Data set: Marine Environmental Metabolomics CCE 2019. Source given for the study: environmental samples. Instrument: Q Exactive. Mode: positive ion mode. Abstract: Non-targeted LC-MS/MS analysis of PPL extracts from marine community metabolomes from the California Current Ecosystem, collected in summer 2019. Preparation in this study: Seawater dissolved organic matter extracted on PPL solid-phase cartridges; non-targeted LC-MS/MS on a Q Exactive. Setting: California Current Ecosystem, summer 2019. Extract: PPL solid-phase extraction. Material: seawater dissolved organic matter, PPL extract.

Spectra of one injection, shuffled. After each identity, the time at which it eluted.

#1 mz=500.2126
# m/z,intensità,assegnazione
465.1789,100,C23H29O10+ (H2O + NH3 lost)
433.1508,75,C22H25O9+ (CH9NO2 lost)
405.1564,67,C21H25O8+ (C2H9NO3 lost)
447.1615,64,
387.1425,61,
451.1633,59,C22H27O10+ (CH7NO lost)
419.1746,53,
359.1499,52,C20H23O6+
373.1271,50,
299.1286,50,
Annotation: The ion is C23H34NO11+. tR 5.9 min.

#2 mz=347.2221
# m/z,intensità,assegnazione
347.2218,100,C21H31O4+ (precursor)
315.1960,72,C20H27O3+ (CH4O lost)
297.1846,68,
287.2010,52,C19H27O2+ (C2H4O2 lost)
255.1382,46,
287.1651,43,C18H23O3+ (C3H8O lost)
315.1584,42,
329.2117,42,C21H29O3+ (H2O lost)
185.1323,42,C14H17+
171.1173,42,C13H15+
Annotation: The ion is C21H31O4+. tR 10.4 min.
Chance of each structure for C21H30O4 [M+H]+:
  15% COC(=O)C1=CC23CC(C)CCC2C2(C)CCC(C(C)C)C(=O)C12O3
  6% C=C1CC23CCC(C(=C)C)C(C)(CCC(=O)OC)C2CC1C(O)C3=O
  79% none of these

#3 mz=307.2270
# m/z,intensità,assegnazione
107.0862,100,C8H11+
109.1017,94,C8H13+
141.0548,85,C7H9O3+
121.1016,69,C9H13+
95.0860,69,C7H11+
119.0860,65,C9H11+
275.1997,50,
135.1170,48,C10H15+
177.1644,46,C13H21+
145.1018,40,C11H13+
Annotation: The ion is C19H31O3+. tR 10.8 min.

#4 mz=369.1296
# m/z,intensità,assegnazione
369.1299,100,C16H21N2O8+ (precursor)
351.1190,92,C16H19N2O7+ (H2O lost)
333.1065,28,
352.1006,27,
319.0931,20,C15H15N2O6+ (CH6O2 lost)
291.0976,19,C14H15N2O5+ (C2H6O3 lost)
323.1256,18,C15H19N2O6+ (CH2O2 lost)
306.0997,16,
351.1577,15,
305.1129,15,C12H19NO8+•
Annotation: The ion is C16H21N2O8+. tR 1.9 min.

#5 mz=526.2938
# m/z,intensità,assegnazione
385.2740,100,C25H37O3+
102.0555,59,C4H8NO2+
93.0704,34,C7H9+
91.0548,31,C7H7+
79.0549,30,C6H7+
81.0705,27,C6H9+
105.0704,26,C8H9+
131.0858,25,C10H11+
119.0858,24,C9H11+
107.0860,22,C8H11+
Annotation: The ion is C27H45NO7P+. tR 10.0 min.

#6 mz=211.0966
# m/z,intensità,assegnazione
211.0967,100,C11H15O4+ (precursor)
151.0755,67,C9H11O2+ (C2H4O2 lost)
101.0238,60,C4H5O3+
95.0861,42,C7H11+
123.0808,39,C8H11O+ (C3H4O3 lost)
111.0809,33,C7H11O+
143.0341,33,C6H7O4+ (C5H8 lost)
109.0652,24,C7H9O+
183.1018,23,C10H15O3+ (CO lost)
141.0547,12,C7H9O3+ (C4H6O lost)
Annotation: The ion is C11H15O4+. tR 10.3 min.

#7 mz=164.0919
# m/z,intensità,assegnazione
75.0448,100,C3H7O2+ (C3H7NO2 lost)
87.0447,47,C4H7O2+ (C2H7NO2 lost)
85.0291,27,C4H5O2+ (C2H9NO2 lost)
129.0549,9,C6H9O3+ (H2O + NH3 lost)
164.0934,9,C6H14NO4+ (precursor)
99.0446,9,C5H7O2+ (CH7NO2 lost)
146.0812,8,C6H12NO3+ (H2O lost)
83.0499,8,C5H7O+ (CH7NO3 lost)
86.0607,6,C4H8NO+ (C2H6O3 lost)
111.0445,5,C6H7O2+ (2 H2O + NH3 lost)
Annotation: The ion is C6H14NO4+. tR 0.9 min.

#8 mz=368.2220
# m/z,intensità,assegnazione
368.2246,100,C23H30NO3+ (precursor)
350.2137,48,C23H28NO2+ (H2O lost)
133.1016,21,C10H13+
95.0862,17,C7H11+
308.2027,15,C21H26NO+ (C2H4O2 lost)
109.1016,15,C8H13+
81.0705,15,C6H9+
135.1169,14,C10H15+
91.0546,12,C7H7+
147.1172,12,C11H15+
Annotation: Ion formula probably C23H30NO3+. tR 10.8 min.

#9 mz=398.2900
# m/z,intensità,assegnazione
117.0550,100,C5H9O3+
255.1226,29,C13H19O5+
85.1018,13,C6H13+
149.0963,11,C10H13O+
177.0907,9,C11H13O2+
121.0654,9,C8H9O+
133.0650,7,C9H9O+
Annotation: C22H40NO5+; most likely C22H36O5 as [M+NH4]+. No structure assigned. tR 11.0 min.

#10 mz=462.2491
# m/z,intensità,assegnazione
444.2388,100,C25H34NO6+ (H2O lost)
173.0966,65,C12H13O+
462.2549,59,C25H36NO7+ (precursor)
145.1014,57,C11H13+
427.2139,56,C25H31O6+ (H2O + NH3 lost)
445.2309,53,
161.0966,51,C11H13O+
119.0859,50,C9H11+
381.1552,50,
215.1073,49,C14H15O2+
Annotation: Ion formula probably C25H36NO7+. tR 8.9 min.

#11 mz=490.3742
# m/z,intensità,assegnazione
490.3738,100,C26H52NO7+ (precursor)
104.1075,97,C5H14NO+
132.1021,19,C6H14NO2+
Annotation: The ion is C26H52NO7+. tR 10.3 min.

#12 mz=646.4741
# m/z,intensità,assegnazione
89.0603,100,C4H9O2+
133.0863,56,C6H13O3+
85.1019,20,C6H13+
177.1123,16,C8H17O4+
87.0447,12,C4H7O2+
184.0733,11,C9H12O4+•
133.1016,10,C10H13+
104.1076,10,
93.0704,9,C7H9+
107.0863,8,C8H11+
Annotation: C31H68NO12+; most likely C31H64O12 as [M+NH4]+. No structure assigned. tR 10.0 min.
Chance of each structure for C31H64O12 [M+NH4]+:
  27% CCCCCCCCCOCCOCCOCCOCCOCCOCCOCCOCCOCCOCCOCCO
  73% none of these

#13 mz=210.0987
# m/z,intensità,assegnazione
210.0983,100,C8H12N5O2+ (precursor)
195.0753,20,C7H9N5O2+•
85.0291,19,C4H5O2+
99.0446,12,C5H7O2+
101.0602,12,C5H9O2+
87.0447,7,C4H7O2+
192.1017,5,
83.0498,5,C5H7O+
143.0704,4,
126.0664,4,C5H8N3O+ (C3H4N2O lost)
Annotation: C8H12N5O2+; most likely C8H11N5O2 as [M+H]+. No structure assigned. tR 1.8 min.

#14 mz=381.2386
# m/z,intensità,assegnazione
381.2400,100,C20H33N2O5+ (precursor)
105.0703,45,C8H9+
119.0859,27,C9H11+
246.1854,19,C16H24NO+
229.1589,18,C16H21O+
109.1016,12,C8H13+
201.1639,8,C15H21+
95.0861,8,C7H11+
211.1482,7,
145.1013,6,C11H13+
Annotation: Ion formula probably C20H33N2O5+. This ion alone may not settle the call. tR 3.8 min.

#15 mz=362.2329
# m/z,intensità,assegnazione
192.1021,100,C11H14NO2+
210.1128,62,C11H16NO3+
174.0915,43,C11H12NO+
362.2344,30,C21H32NO4+ (precursor)
344.2237,13,C21H30NO3+ (H2O lost)
91.0548,12,C7H7+
129.0702,11,C10H9+
175.0757,8,C11H11O2+
105.0705,8,C8H9+
345.1708,8,
Annotation: The ion is C21H32NO4+. tR 9.3 min.

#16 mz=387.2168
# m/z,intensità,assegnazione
387.2168,100,C23H31O5+ (precursor)
355.1911,73,C22H27O4+ (CH4O lost)
313.1808,40,C20H25O3+ (C3H6O2 lost)
119.0861,32,C9H11+
107.0860,31,C8H11+
81.0707,30,C6H9+
295.1699,29,C20H23O2+ (C3H8O3 lost)
121.1014,29,C9H13+
369.2055,26,
309.1854,26,C21H25O2+ (C2H6O3 lost)
Annotation: The ion is C23H31O5+. tR 10.3 min.

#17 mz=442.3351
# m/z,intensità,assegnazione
319.2999,100,C22H39O+
95.0861,73,C7H11+
81.0705,59,C6H9+
336.3262,51,C22H42NO+
301.2887,47,
109.1016,41,C8H13+
97.1016,39,C7H13+
83.0862,36,C6H11+
121.1013,26,C9H13+
123.1174,24,C9H15+
Annotation: Level 4: C25H47NO3S | [M+H]+. tR 11.4 min.

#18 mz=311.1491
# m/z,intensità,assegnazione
205.0862,100,C12H13O3+
251.1272,59,
219.1018,55,C13H15O3+ (C3H8O3 lost)
177.0912,52,C11H13O2+
173.0963,49,C12H13O+
233.1171,45,C14H17O3+ (C2H6O3 lost)
247.0965,44,C14H15O4+ (C2H8O2 lost)
279.1231,44,C15H19O5+ (CH4O lost)
191.1067,42,C12H15O2+
201.0914,33,C13H13O2+
Annotation: C16H23O6+; most likely C16H22O6 as [M+H]+. No structure assigned. tR 7.8 min.
Chance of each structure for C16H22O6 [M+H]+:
  15% COC(=O)CCc1oc(CCCC(C)=O)c(C)c1C(=O)OC
  3% trimethyl 6,7-dimethylidenecyclooctane-1,1,4-tricarboxylate, C=C1CC(C(=O)OC)CCC(C(=O)OC)(C(=O)OC)CC1=C
  82% none of these

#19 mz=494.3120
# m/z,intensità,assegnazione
494.3122,100,C27H44NO7+ (precursor)
476.3014,84,C27H42NO6+ (H2O lost)
116.0710,27,C5H10NO2+
84.0451,16,C4H6NO+
248.1646,14,C15H22NO2+
119.0858,9,C9H11+
156.1024,9,C8H14NO2+
427.2196,8,
459.2444,7,
133.1017,7,C10H13+
Annotation: The ion is C27H44NO7+. tR 9.3 min.

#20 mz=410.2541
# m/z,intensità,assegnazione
361.2014,100,C21H29O5+ (CH7NO lost)
315.1956,53,C20H27O3+ (C2H9NO3 lost)
329.1749,53,C20H25O4+ (C2H11NO2 lost)
343.1910,52,C21H27O4+ (CH9NO2 lost)
273.1851,49,C18H25O2+
301.1436,45,
283.1696,44,C19H23O2+
361.1633,43,
301.1799,39,C19H25O3+
375.2173,36,C22H31O5+ (H2O + NH3 lost)
Annotation: C22H36NO6+; most likely C22H32O6 as [M+NH4]+. No structure assigned. tR 10.0 min.

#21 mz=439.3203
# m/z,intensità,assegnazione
353.2475,100,C24H33O2+ (C5H10O lost)
439.3242,58,C29H43O3+ (precursor)
297.1858,16,C20H25O2+
109.1016,11,C8H13+
195.1380,8,C12H19O2+
213.1278,8,C15H17O+
81.0705,8,C6H9+
327.1949,8,
167.1432,7,C11H19O+
151.1481,6,C11H19+
Annotation: The ion is C29H43O3+. tR 11.1 min.

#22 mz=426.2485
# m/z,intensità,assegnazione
285.2423,100,C17H33O3+
377.1581,85,
317.1382,75,
377.1971,63,C21H29O6+ (CH7NO lost)
345.1700,52,C20H25O5+ (C2H11NO2 lost)
359.1856,48,C21H27O5+ (CH9NO2 lost)
327.1595,46,C20H23O4+ (C2H13NO3 lost)
299.1282,46,
299.1647,46,C19H23O3+
317.1750,45,C19H25O4+
Annotation: C22H36NO7+; most likely C22H32O7 as [M+NH4]+. No structure assigned. tR 9.7 min.

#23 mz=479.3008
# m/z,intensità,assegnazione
109.1016,100,C8H13+
83.0498,53,C5H7O+
145.1013,44,C11H13+
193.1591,41,C13H21O+
159.1169,35,C12H15+
81.0705,34,C6H9+
121.1015,33,C9H13+
93.0706,32,C7H9+
119.0860,30,C9H11+
109.0653,28,C7H9O+
Annotation: The ion is C27H43O7+. tR 10.3 min.

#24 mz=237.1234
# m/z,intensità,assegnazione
237.1243,100,C12H17N2O3+ (precursor)
219.1130,19,C12H15N2O2+ (H2O lost)
220.0966,8,
219.0795,7,
191.1193,5,C11H15N2O+ (CH2O2 lost)
205.0978,5,C11H13N2O2+ (CH4O lost)
193.0971,5,C10H13N2O2+ (C2H4O lost)
209.1280,4,
192.1021,4,C11H14NO2+ (CH3NO lost)
122.0608,4,C7H8NO+
Annotation: The ion is C12H17N2O3+. tR 2.1 min.

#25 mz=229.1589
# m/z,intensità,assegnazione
229.1588,100,C16H21O+ (precursor)
187.1123,9,C13H15O+ (C3H6 lost)
169.1017,8,C13H13+ (C3H8O lost)
145.1014,8,C11H13+ (C5H8O lost)
173.0968,8,C12H13O+ (C4H8 lost)
105.0702,6,C8H9+
211.1487,5,C16H19+ (H2O lost)
95.0858,5,C7H11+
171.1166,5,C13H15+ (C3H6O lost)
159.1170,5,C12H15+ (C4H6O lost)
Annotation: The ion is C16H21O+. tR 10.2 min.

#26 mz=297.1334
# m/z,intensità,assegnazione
237.1121,100,C13H17O4+ (C2H4O2 lost)
173.0599,89,
205.0861,76,C12H13O3+ (C3H8O3 lost)
221.1174,49,C13H17O3+ (C2H4O3 lost)
189.0912,34,C12H13O2+
265.1078,26,C14H17O5+ (CH4O lost)
188.0833,24,C12H12O2+•
177.0911,20,C11H13O2+
161.0963,20,C11H13O+
209.0809,16,C11H13O4+ (C4H8O2 lost)
Annotation: C15H21O6+; most likely C15H20O6 as [M+H]+. No structure assigned. tR 8.7 min.

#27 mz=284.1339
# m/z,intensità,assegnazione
127.0392,100,C6H7O3+
199.0602,14,C9H11O5+ (CH11NO3 lost)
235.0813,13,C9H15O7+ (CH7NO lost)
185.0448,9,C8H9O5+ (C2H13NO3 lost)
103.0395,8,C4H7O3+
139.0389,6,C7H7O3+
97.0290,5,C5H5O2+
167.0340,5,C8H7O4+
95.0133,5,C5H3O2+
115.0394,4,C5H7O3+
Annotation: C10H22NO8+; most likely C10H18O8 as [M+NH4]+. No structure assigned. tR 1.4 min.
Chance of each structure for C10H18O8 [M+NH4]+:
  16% COC(=O)C1(OC)CC(O)C(O)C(C(O)CO)O1 (in silico)
  4% COC1(C(=O)O)CC(O)CC(C(O)C(O)CO)O1
  80% none of these

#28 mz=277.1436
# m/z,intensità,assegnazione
203.1069,100,C13H15O2+ (C3H6O2 lost)
277.1437,15,C16H21O4+ (precursor)
217.1226,12,C14H17O2+ (C2H4O2 lost)
245.1172,8,C15H17O3+ (CH4O lost)
227.1070,8,C15H15O2+ (CH6O2 lost)
171.1171,7,C13H15+
199.1119,6,C14H15O+ (C2H6O3 lost)
259.1335,4,C16H19O3+ (H2O lost)
189.1275,4,C13H17O+ (C3H4O3 lost)
Annotation: Level 3: related to the [M+H]+ ion of 9-(hydroxymethyl)-3,6-dimethyl-3,3a,4,5,9a,9b-hexahydroazuleno[4,5-b]furan-2,7-dione, CC1=C2C(=O)C=C(CO)C2C2OC(=O)C(C)C2CC1, with +CH2 (+14.0157 Da). Formula C16H20O4, [M+H]+. The scaffold is a hypothesis. tR 9.6 min.

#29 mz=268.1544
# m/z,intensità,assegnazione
268.1554,100,C14H22NO4+ (precursor)
141.0548,10,C7H9O3+
250.1058,8,
169.0499,5,C8H9O4+ (C6H13N lost)
208.1325,4,
250.1445,3,C14H20NO3+ (H2O lost)
201.0761,3,
111.0447,3,C6H7O2+
127.0391,3,C6H7O3+
99.0446,3,C5H7O2+
Annotation: The ion is C14H22NO4+. tR 1.9 min.

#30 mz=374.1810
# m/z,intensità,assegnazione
339.1447,100,C17H23O7+ (H2O + NH3 lost)
279.1227,93,C15H19O5+ (C2H9NO3 lost)
307.1176,83,C16H19O6+ (CH9NO2 lost)
325.1288,76,C16H21O7+ (CH7NO lost)
261.1127,65,C15H17O4+
293.1391,62,C16H21O5+ (CH7NO3 lost)
233.1172,56,C14H17O3+
247.0965,51,C14H15O4+
219.1016,50,
311.1498,49,C16H23O6+ (CH5NO2 lost)
Annotation: C17H28NO8+; most likely C17H24O8 as [M+NH4]+. No structure assigned. tR 6.0 min.

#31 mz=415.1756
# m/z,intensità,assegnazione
415.1742,100,C23H27O7+ (precursor)
397.1646,50,C23H25O6+ (H2O lost)
382.1414,38,C22H22O6+•
282.2792,32,
366.1464,26,C22H22O5+•
343.0803,18,
313.1069,18,C18H17O5+
367.1177,17,C21H19O6+ (C2H8O lost)
365.1381,15,
343.1179,15,C19H19O6+ (C4H8O lost)
Annotation: The ion is C23H27O7+. tR 10.3 min.

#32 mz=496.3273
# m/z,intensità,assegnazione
478.3174,100,C27H44NO6+ (H2O lost)
460.3055,60,
95.0861,53,C7H11+
343.2630,52,C23H35O2+
81.0706,51,C6H9+
283.2422,48,C21H31+
107.0859,48,C8H11+
159.1170,45,C12H15+
119.0858,45,C9H11+
121.1014,44,C9H13+
Annotation: The ion is C27H46NO7+. tR 10.8 min.

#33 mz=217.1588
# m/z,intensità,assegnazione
217.1590,100,C15H21O+ (precursor)
199.1482,16,C15H19+ (H2O lost)
175.1486,11,C13H19+ (C2H2O lost)
184.1252,10,C14H16+•
133.1016,9,C10H13+ (C5H8O lost)
171.1173,6,C13H15+ (C2H6O lost)
157.1012,6,C12H13+ (C3H8O lost)
143.0856,4,C11H11+ (C4H10O lost)
159.1168,4,C12H15+ (C3H6O lost)
161.0960,4,C11H13O+ (C4H8 lost)
Annotation: The ion is C15H21O+. tR 10.5 min.

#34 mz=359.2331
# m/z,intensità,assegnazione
359.2344,100,C21H31N2O3+ (precursor)
205.1339,70,C12H17N2O+
149.0962,31,C10H13O+
133.1014,26,C10H13+
161.0962,26,C11H13O+
135.0806,25,C9H11O+
107.0860,24,C8H11+
164.1071,22,C10H14NO+
122.0967,21,C8H12N+
176.1068,17,C11H14NO+
Annotation: C21H31N2O3+; most likely C21H30N2O3 as [M+H]+. No structure assigned. tR 5.5 min.

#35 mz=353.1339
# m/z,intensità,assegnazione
353.1342,100,C16H21N2O7+ (precursor)
335.1241,53,C16H19N2O6+ (H2O lost)
336.1101,25,C16H18NO7+ (NH3 lost)
307.1292,19,C15H19N2O5+ (CH2O2 lost)
317.1132,17,C16H17N2O5+ (2 H2O lost)
318.0989,12,C16H16NO6+ (H2O + NH3 lost)
289.1157,11,C12H19NO7+•
275.1034,11,C14H15N2O4+ (C2H6O3 lost)
290.1026,10,C15H16NO5+ (CH5NO2 lost)
335.1616,10,
Annotation: Ion formula probably C16H21N2O7+. tR 1.8 min.

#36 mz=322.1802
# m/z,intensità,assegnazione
278.1905,100,C20H24N+ (CO2 lost)
304.1698,11,C21H22NO+ (H2O lost)
286.1585,6,
184.0978,5,
Annotation: C21H24NO2+; most likely C21H23NO2 as [M+H]+. No structure assigned. tR 10.4 min.

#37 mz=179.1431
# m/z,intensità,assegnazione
179.1431,100,C12H19O+ (precursor)
119.0858,22,C9H11+ (C3H8O lost)
121.1015,17,C9H13+ (C3H6O lost)
123.0807,16,C8H11O+ (C4H8 lost)
109.0653,13,C7H9O+ (C5H10 lost)
133.1015,12,C10H13+ (C2H6O lost)
123.1172,12,C9H15+ (C3H4O lost)
105.0706,9,C8H9+ (C4H10O lost)
81.0706,9,C6H9+ (C6H10O lost)
95.0861,7,C7H11+ (C5H8O lost)
Annotation: C12H19O+; most likely C12H18O as [M+H]+. No structure assigned. tR 10.1 min.
